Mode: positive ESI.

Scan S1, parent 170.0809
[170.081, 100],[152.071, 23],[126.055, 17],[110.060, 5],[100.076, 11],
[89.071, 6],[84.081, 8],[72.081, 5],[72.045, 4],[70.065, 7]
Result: Ion formula C8H12NO3+; adduct and structure open. RT = 0.4 min.
Fragment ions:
  70.065: C4H8N+
  72.045: C3H6NO+ loss of C5H6O2
  72.081: C4H10N+ loss of C4H2O3
  84.081: C5H10N+ loss of C3H2O3
  100.076: C5H10NO+ loss of C3H2O2
  110.060: C6H8NO+ loss of C2H4O2
  126.055: C6H8NO2+ loss of C2H4O
  152.071: C8H10NO2+ loss of H2O
  170.081: C8H12NO3+ precursor

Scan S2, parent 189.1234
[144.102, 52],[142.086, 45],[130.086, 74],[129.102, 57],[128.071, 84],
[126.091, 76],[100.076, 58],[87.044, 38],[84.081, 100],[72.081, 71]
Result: Ion C8H17N2O3+, likely [M+H]+ of C8H16N2O3; structure open. RT = 0.3 min.
Fragment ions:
  72.081: C4H10N+
  84.081: C5H10N+
  87.044: C4H7O2+
  100.076: C5H10NO+ loss of C3H7NO2
  126.091: C7H12NO+ loss of CH5NO2
  128.071: C6H10NO2+ loss of C2H7NO
  129.102: C6H13N2O+ loss of C2H4O2
  130.086: C6H12NO2+ loss of C2H5NO
  142.086: C7H12NO2+ loss of CH5NO
  144.102: C7H14NO2+ loss of CH3NO
Possible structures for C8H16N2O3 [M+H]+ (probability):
  N-alpha-acetyllysine, CC(=O)NC(CCCCN)C(=O)O, p=0.11
  something else, p=0.89

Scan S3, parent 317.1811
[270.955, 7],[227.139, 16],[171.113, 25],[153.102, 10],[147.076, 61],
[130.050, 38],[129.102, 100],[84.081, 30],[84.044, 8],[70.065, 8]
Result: Ion C13H25N4O5+, likely [M+H]+ of C13H24N4O5; structure open. RT = 0.3 min.
Fragment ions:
  70.065: C4H8N+
  84.044: C4H6NO+
  84.081: C5H10N+
  129.102: C6H13N2O+
  130.050: C5H8NO3+
  147.076: C5H11N2O3+
  153.102: C8H13N2O+
  171.113: C8H15N2O2+
  227.139: C11H19N2O3+ loss of C2H6N2O2
Possible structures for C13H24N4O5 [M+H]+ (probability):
  CC(=O)NC(CCCCN)C(=O)NC(CCC(N)=O)C(=O)O (in silico), p=0.21
  something else, p=0.79

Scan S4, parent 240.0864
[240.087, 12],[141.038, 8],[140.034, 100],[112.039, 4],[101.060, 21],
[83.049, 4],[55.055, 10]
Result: Ion formula C11H14NO5+; adduct and structure open. Class: Pyridines and derivatives. RT = 0.4 min.
Fragment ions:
  55.055: C4H7+
  83.049: C5H7O+
  101.060: C5H9O2+
  112.039: C5H6NO2+
  140.034: C6H6NO3+
  240.087: C11H14NO5+ precursor

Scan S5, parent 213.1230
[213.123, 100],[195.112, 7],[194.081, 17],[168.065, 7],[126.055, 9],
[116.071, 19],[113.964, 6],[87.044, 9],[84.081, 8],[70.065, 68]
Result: Ion C10H17N2O3+, likely [M+H]+ of C10H16N2O3; structure open. Class: Carboxylic acids and derivatives. RT = 0.4 min.
Fragment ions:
  70.065: C4H8N+
  84.081: C5H10N+
  87.044: C4H7O2+
  116.071: C5H10NO2+ loss of C5H7NO
  126.055: C6H8NO2+ loss of C4H9NO
  168.065: C8H10NO3+ loss of C2H7N
  195.112: C10H15N2O2+ loss of H2O
  213.123: C10H17N2O3+ precursor
Possible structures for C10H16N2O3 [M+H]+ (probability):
  Pro-Pro, O=C(O)C1CCCN1C(=O)C1CCCN1, p=0.50
  2-cyclopropyl-2-(pyrrolidine-2-carbonylamino)acetic acid, O=C(NC(C(=O)O)C1CC1)C1CCCN1, p=0.03
  something else, p=0.47

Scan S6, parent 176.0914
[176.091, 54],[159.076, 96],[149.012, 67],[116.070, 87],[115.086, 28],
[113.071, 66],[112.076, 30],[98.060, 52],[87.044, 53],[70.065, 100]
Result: Ion C7H14NO4+, likely [M+H]+ of C7H13NO4; structure open. Class: Carboxylic acids and derivatives. RT = 0.3 min.
Fragment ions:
  70.065: C4H8N+
  87.044: C4H7O2+ loss of C3H7NO2
  98.060: C5H8NO+ loss of C2H6O3
  112.076: C6H10NO+ loss of CH2O2 + H2O
  116.070: C5H10NO2+ loss of C2H4O2
  176.091: C7H14NO4+ precursor
Possible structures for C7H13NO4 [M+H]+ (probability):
  Spermidic acid, O=C(O)CCCNCCC(=O)O, p=0.15
  CC(CC(=O)O)NC(C)C(=O)O, p=0.05
  something else, p=0.80

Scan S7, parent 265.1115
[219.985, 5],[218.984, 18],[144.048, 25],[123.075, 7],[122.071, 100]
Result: Ion formula C12H17N4OS+; adduct and structure open. Class: Diazines. RT = 0.2 min.
Fragment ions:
  122.071: C6H8N3+
  144.048: C6H10NOS+

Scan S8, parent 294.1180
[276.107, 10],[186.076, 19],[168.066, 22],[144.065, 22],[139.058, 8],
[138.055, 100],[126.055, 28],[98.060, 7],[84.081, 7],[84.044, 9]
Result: Level 2: N-Acetylmuramic Acid | C11H19NO8 | [M+H]+ | CC(O)=NC1C(O)OC(CO)C(O)C1OC(C)C(=O)O. Belongs to Organooxygen compounds. RT = 0.4 min.
Fragment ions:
  84.044: C4H6NO+
  98.060: C5H8NO+
  126.055: C6H8NO2+
  138.055: C7H8NO2+
  144.065: C6H10NO3+
  168.066: C8H10NO3+
  186.076: C8H12NO4+
  276.107: C11H18NO7+ loss of H2O

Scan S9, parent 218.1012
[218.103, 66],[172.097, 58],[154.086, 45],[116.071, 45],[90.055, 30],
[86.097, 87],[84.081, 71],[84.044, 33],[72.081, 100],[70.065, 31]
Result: Ion C9H16NO5+, likely [M+H]+ of C9H15NO5; structure open. Class: Carboxylic acids and derivatives. RT = 0.3 min.
Fragment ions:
  70.065: C4H8N+
  72.081: C4H10N+
  84.044: C4H6NO+
  84.081: C5H10N+
  86.097: C5H12N+
  90.055: C3H8NO2+
  116.071: C5H10NO2+
  154.086: C8H12NO2+ loss of CH2O2 + H2O
  172.097: C8H14NO3+ loss of CH2O2
  218.103: C9H16NO5+ precursor

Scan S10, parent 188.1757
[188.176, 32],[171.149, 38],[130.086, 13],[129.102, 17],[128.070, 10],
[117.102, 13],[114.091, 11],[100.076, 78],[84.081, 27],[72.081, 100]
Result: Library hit: N1-Acetylspermidine; C9H21N3O; [M+H]+; CC(=O)NCCCNCCCCN. Compound class: Organic acids and derivatives > Carboximidic acids and derivatives. RT = 0.3 min.
Fragment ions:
  72.081: C4H10N+ (*CCCCN)
  84.081: C5H10N+
  100.076: C5H10NO+ (*CCCNC(C)=O)
  114.091: C6H12NO+ loss of C3H10N2
  117.102: C5H13N2O+ (*NCCCNC(C)=O)
  129.102: C6H13N2O+ (*CNCCCNC(C)=O)
  171.149: C9H19N2O+ loss of NH3
  188.176: C9H22N3O+ precursor

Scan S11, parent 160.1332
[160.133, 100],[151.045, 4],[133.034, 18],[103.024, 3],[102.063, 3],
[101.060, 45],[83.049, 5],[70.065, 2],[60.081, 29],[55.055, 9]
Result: Ion formula C8H18NO2+; adduct and structure open. RT = 0.3 min.
Fragment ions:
  55.055: C4H7+
  60.081: C3H10N+
  70.065: C4H8N+ loss of C4H10O2
  83.049: C5H7O+ loss of C3H11NO
  101.060: C5H9O2+ loss of C3H9N
  160.133: C8H18NO2+ precursor

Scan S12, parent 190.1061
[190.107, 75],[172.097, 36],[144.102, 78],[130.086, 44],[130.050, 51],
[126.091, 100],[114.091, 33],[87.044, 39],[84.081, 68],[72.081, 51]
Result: Ion formula C8H16NO4+; adduct and structure open. Class: Carboxylic acids and derivatives. RT = 0.3 min.
Fragment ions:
  72.081: C4H10N+
  84.081: C5H10N+
  87.044: C4H7O2+
  114.091: C6H12NO+ loss of C2H4O3
  126.091: C7H12NO+ loss of CH2O2 + H2O
  130.050: C5H8NO3+ loss of C3H8O
  130.086: C6H12NO2+ loss of C2H4O2
  144.102: C7H14NO2+ loss of CH2O2
  172.097: C8H14NO3+ loss of H2O
  190.107: C8H16NO4+ precursor

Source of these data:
Species: Mus musculus
Instrument: Q Exactive
Preparation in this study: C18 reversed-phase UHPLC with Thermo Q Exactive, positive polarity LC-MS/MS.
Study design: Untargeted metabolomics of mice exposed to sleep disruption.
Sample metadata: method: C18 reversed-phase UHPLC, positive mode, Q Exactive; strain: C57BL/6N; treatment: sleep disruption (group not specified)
Dataset: ONR MouseStudy
